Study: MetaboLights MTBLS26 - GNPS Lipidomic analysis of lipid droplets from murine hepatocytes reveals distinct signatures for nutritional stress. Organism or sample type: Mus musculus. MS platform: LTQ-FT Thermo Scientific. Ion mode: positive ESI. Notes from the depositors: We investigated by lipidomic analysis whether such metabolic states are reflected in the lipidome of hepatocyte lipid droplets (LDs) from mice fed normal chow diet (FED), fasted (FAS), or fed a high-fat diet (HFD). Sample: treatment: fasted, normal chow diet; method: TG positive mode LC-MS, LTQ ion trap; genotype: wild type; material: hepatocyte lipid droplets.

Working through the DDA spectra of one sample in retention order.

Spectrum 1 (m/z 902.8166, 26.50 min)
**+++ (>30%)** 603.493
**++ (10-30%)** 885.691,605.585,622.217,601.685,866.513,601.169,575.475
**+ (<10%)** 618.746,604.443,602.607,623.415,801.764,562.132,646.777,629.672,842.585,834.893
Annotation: Likely formula C57H104O6 ([M+NH4]+, ion C57H108NO6+). Estimated probability 0.95.
Peak formulas, by exact mass: 603.493: C38H67O5+; 605.585: C40H77O3+

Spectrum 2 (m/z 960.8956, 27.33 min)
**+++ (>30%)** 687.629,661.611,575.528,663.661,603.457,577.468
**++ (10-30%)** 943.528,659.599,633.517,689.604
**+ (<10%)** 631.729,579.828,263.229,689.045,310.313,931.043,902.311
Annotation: Ion formula C61H118NO6+; adduct and structure open. Likely class: Glycerolipids. Estimated probability 1.00.
Peak formulas, by exact mass: 575.528: C34H71O6+; 659.599: C43H79O4+; 661.611: C43H81O4+; 663.661: C44H87O3+; 687.629: C45H83O4+; 689.604: C44H81O5+

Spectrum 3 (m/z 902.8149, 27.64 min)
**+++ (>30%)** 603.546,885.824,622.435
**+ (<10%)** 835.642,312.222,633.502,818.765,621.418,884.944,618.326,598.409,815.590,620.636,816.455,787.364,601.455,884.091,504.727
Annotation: Ion formula C57H108NO6+; adduct and structure open. Estimated probability 0.95.
Peak formulas, by exact mass: 818.765: C52H100NO5+

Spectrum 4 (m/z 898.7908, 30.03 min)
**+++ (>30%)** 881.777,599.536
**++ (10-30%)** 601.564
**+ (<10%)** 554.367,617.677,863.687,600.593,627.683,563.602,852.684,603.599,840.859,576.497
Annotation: Ion formula C57H104NO6+; adduct and structure open. Likely class: Glycerolipids. Estimated probability 0.93.
Peak formulas, by exact mass: 599.536: C40H71O3+; 600.593: C37H78NO4+

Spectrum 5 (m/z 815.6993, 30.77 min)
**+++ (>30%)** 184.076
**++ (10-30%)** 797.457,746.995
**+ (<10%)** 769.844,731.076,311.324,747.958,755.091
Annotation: Likely formula C47H95N2O6P ([M+H]+, ion C47H96N2O6P+). Estimated probability 1.00.
Peak formulas, by exact mass: 184.076: C12H10NO+
